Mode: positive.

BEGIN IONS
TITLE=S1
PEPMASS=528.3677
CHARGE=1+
474.335 100 C32H44NO2+ (loss of 3 H2O)
220.133 34 C13H18NO2+
475.339 34
121.065 32 C8H9O+
138.091 30 C8H12NO+
337.252 28 C24H33O+
213.162 22 C16H21+
227.143 14 C16H19O+
411.197 12
319.242 12 C24H31+
END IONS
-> C32H50NO5+; most likely C32H49NO5 as [M+H]+. No structure assigned. Class: Steroids and steroid derivatives. (p = 0.95). Retention time: 7.3 min.
Possible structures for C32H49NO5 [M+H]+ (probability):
  COc1ccc(CNC(=O)CCC(C)C2CCC3C4C(O)CC5CC(O)CCC5(C)C4CC(O)C23C)cc1 (0.06)
  Cholyl Tyramine, CC(CCC(=O)NCCc1ccc(O)cc1)C1CCC2C3C(O)CC4CC(O)CCC4(C)C3CC(O)C12C (in silico) (0.05)
  COc1ccccc1CNC(=O)CCC(C)C1CCC2C3C(O)CC4CC(O)CCC4(C)C3CC(O)C12C (0.05)
  not listed (0.84)

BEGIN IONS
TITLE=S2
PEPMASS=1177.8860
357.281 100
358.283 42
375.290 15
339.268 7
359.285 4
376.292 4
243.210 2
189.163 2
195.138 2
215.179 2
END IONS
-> Unassigned. Retention time: 7.4 min.

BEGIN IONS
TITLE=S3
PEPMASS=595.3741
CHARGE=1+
188.070 100 C11H10NO2+
337.252 78 C24H33O+
205.097 66 C11H13N2O2+
541.343 49 C35H45N2O3+ (loss of 3 H2O)
319.241 29 C24H31+
542.345 23
338.256 23
159.092 22 C10H11N2+ tryptophan immonium
227.143 15 C16H19O+
209.132 13 C16H17+
END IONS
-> Trp-CA, C35H50N2O6, [M+H]+, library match (level 2). SMILES CC(CCC(=O)NC(Cc1c[nH]c2ccccc12)C(=O)O)C1CCC2C3C(O)CC4CC(O)CCC4(C)C3CC(O)C12C. Retention time: 7.6 min.

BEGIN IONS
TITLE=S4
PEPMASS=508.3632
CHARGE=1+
454.332 100 C29H44NO3+ (loss of 3 H2O)
379.300 47 C27H39O+
253.194 32 C19H25+
455.334 30
227.179 19 C17H23+
380.303 17
145.101 16 C11H13+
213.164 16 C16H21+
159.117 15 C12H15+
241.195 14
END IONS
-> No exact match. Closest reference: Anhydroscymnol, CC(CCC1OCC1CO)C1CCC2C3C(O)CC4CC(O)CCC4(C)C3CC(O)C12C ([M+H]+ 451.3418), shifted by +57.0215 (+C2H3NO). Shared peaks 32, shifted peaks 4. Ion C29H50NO6+, neutral C29H49NO6. Treat the relationship as a lead only. Retention time: 7.6 min.

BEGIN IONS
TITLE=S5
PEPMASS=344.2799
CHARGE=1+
344.279 100 C19H38NO4+ (precursor)
144.102 37 C7H14NO2+
285.207 35 C16H29O4+ (loss of C3H9N)
183.174 17 C12H23O+
201.184 15 C12H25O2+
286.209 8
162.112 6 C7H16NO3+
95.084 5
129.077 5
287.205 4
END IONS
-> Composition C19H38NO4+; not identified further. Class: Fatty Acyls. (p = 0.99). Retention time: 7.7 min.

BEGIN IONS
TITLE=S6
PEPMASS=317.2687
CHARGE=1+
133.100 100 C10H13+
147.117 90 C11H15+
109.100 72 C8H13+
119.086 66 C9H11+
245.225 64 C18H29+ (loss of H8O4)
149.133 52 C11H17+
135.115 50
161.132 43 C12H17+
107.086 42 C8H11+
121.102 41 C9H13+
END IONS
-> C18H37O4+; most likely C18H36O4 as [M+H]+. No structure assigned. (p = 0.97). Retention time: 7.8 min.

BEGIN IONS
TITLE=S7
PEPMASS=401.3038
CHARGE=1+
365.282 100 C26H37O+ (loss of 2 H2O)
145.100 60 C11H13+
347.274 60 C26H35+ (loss of 3 H2O)
239.179 48 C18H23+
225.164 45 C17H21+
183.117 42 C14H15+
237.162 40
197.133 38 C15H17+
195.117 36 C15H15+
169.102 36 C13H13+
END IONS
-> Composition C26H41O3+; not identified further. (p = 0.98). Retention time: 7.9 min.
Possible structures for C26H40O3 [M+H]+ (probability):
  Inecalcitol, CC(CC#CC(C)(C)O)C1CCC2C(=CC=C3CC(O)CC(O)C3)CCCC21C (0.35)
  C=C1C(=CC=C2CCCC3(C)C(=CCCCC(C)(C)O)CCC23)CC(O)CC1O (0.05)
  not listed (0.60)

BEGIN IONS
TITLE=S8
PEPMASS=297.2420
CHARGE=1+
147.116 100 C11H15+
121.100 65 C9H13+
139.111 36 C9H15O+
119.086 33 C9H11+
95.086 31 C7H11+
105.070 31 C8H9+
181.159 30 C12H21O+
167.144 28 C11H19O+
107.086 28 C8H11+
93.069 26 C7H9+
END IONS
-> Composition C18H33O3+; not identified further. (p = 1.00). Retention time: 8.2 min.

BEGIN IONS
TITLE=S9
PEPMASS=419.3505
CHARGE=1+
161.131 100 C12H17+
175.147 75 C13H19+
229.197 55
383.330 52 C27H43O+ (loss of 2 H2O)
401.339 50 C27H45O2+ (loss of H2O)
173.131 43
121.101 41 C9H13+
273.220 40 C19H29O+
149.137 37
255.212 37
END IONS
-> Composition C27H47O3+; not identified further. Class: Steroids and steroid derivatives. (p = 0.99). Retention time: 8.3 min.
Possible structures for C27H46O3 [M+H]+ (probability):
  24,26-dihydroxycholesterol, CC(CO)C(O)CCC(C)C1CCC2C3CC=C4CC(O)CCC4(C)C3CCC12C (0.05)
  Dihydroxycholesterol, CC(CCCC(C)C1CCC2C3CC=C4CC(O)CCC4(C)C3CCC12C)C(O)O (0.05)
  not listed (0.90)

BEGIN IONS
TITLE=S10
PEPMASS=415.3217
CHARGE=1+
397.310 100 C27H41O2+ (loss of H2O)
398.314 35
213.164 25 C16H21+
145.101 24 C11H13+
159.117 23 C12H15+
147.117 20 C11H15+
199.148 15 C15H19+
227.181 15
133.101 13 C10H13+
255.210 13 C19H27+
END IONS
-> Neutral formula C27H46O5 ([M+H-2H2O]+); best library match trihydroxycholestanoic acid, SMILES CC(CCCC(C)C1CCC2C3C(O)CC4CC(O)CCC4(C)C3CC(O)C12C)C(=O)O. Retention time: 8.5 min.

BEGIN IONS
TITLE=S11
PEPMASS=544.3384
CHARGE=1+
184.073 100 C5H15NO4P+
544.335 18 C28H51NO7P+ (precursor)
104.107 15 C5H14NO+
124.998 12
185.078 11
337.209 7
299.147 5
510.088 5
528.094 4
304.267 4
END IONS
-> lysophosphatidylcholine; LPC 20:4; C28H50NO7P; [M+H]+. Retention time: 8.9 min.

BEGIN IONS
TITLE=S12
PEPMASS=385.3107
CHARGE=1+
215.179 100 C16H23+
147.117 89 C11H15+
385.310 88 C26H41O2+ (precursor)
161.132 88 C12H17+
135.116 76 C10H15+
189.163 76 C14H21+
121.101 64 C9H13+
119.086 63 C9H11+
175.147 59 C13H19+
201.163 57 C15H21+
END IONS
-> Composition C26H41O2+; not identified further. Class: Steroids and steroid derivatives. (p = 1.00). Retention time: 9.2 min.

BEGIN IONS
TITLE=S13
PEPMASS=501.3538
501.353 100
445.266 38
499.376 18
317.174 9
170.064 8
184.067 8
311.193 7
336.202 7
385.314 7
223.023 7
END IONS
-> Unassigned. Retention time: 9.4 min.

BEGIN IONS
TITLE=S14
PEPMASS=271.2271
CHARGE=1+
95.086 100 C7H11+
113.096 94 C7H13O+
109.102 59 C8H13+
147.117 58 C11H15+
105.069 56 C8H9+
217.194 54 C16H25+ (loss of 3 H2O)
141.128 47 C9H17O+
133.102 44 C10H13+
107.087 36
93.068 35
END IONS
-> Formula only (level 4): ion C16H31O3+; adduct uncertain. Retention time: 9.4 min.

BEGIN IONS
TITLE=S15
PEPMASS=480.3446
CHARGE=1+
184.073 100 C5H15NO4P+
480.345 67 C24H51NO6P+ (precursor)
104.107 57 C5H14NO+
125.000 47 C2H6O4P+
181.026 36 C5H10O5P+
240.099 27 C8H19NO5P+
308.295 17 C20H38NO+
166.063 16 C5H13NO3P+
165.091 16 C10H13O2+
185.076 11
END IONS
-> C24H51NO6P+; most likely C24H50NO6P as [M+H]+. No structure assigned. (p = 0.95). Retention time: 9.5 min.

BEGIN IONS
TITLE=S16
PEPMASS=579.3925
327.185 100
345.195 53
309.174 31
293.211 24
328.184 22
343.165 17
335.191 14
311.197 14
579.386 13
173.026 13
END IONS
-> Not annotated. Retention time: 9.5 min.

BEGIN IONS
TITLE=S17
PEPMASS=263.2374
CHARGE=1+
91.055 100 C7H7+
133.101 99 C10H13+
263.238 91 C18H31O+ (precursor)
147.117 89 C11H15+
109.103 88
245.227 87 C18H29+ (loss of H2O)
105.071 81 C8H9+
107.086 74 C8H11+
149.133 71 C11H17+
95.086 69 C7H11+
END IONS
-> Composition C18H31O+; not identified further. (p = 1.00). Retention time: 9.5 min.

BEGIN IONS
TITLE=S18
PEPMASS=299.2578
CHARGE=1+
147.117 100 C11H15+
133.101 95 C10H13+
161.132 90 C12H17+
95.086 86 C7H11+
109.101 84 C8H13+
105.070 76 C8H9+
107.085 68 C8H11+
119.086 64 C9H11+
149.133 59 C11H17+
175.149 51
END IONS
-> Composition C18H35O3+; not identified further. (p = 1.00). Retention time: 9.6 min.

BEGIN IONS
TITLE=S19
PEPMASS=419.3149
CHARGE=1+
337.251 100 C24H33O+ (loss of C2H10O3)
355.262 59 C24H35O2+ (loss of C2H8O2)
161.131 50 C12H17+
199.147 46 C15H19+
319.241 44 C24H31+
321.239 40
163.109 40
173.131 39 C13H17+
105.069 37 C8H9+
383.290 36
END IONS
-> Ion formula probably C26H43O4+. (p = 0.78). Retention time: 9.8 min.

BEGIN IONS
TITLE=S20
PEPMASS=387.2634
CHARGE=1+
188.070 100 C11H10NO2+
159.092 44 C10H11N2+
146.060 40 C9H8NO+
189.073 19
144.080 11 C10H10N+
205.097 11 C11H13N2O2+
118.064 8 C8H8N+
132.081 8 C9H10N+
160.094 8
130.066 7
END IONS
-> Putatively N-Lauroyl Tryptophan (C23H34N2O3, [M+H]+): CCCCCCCCCCCC(=O)NC(Cc1c[nH]c2ccccc12)C(=O)O Branching and double-bond position are not determined by this spectrum. Retention time: 9.8 min.

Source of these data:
Organisms in the study include: Homo sapiens, Rattus norvegicus
Mass spectrometer: maXis
Preparation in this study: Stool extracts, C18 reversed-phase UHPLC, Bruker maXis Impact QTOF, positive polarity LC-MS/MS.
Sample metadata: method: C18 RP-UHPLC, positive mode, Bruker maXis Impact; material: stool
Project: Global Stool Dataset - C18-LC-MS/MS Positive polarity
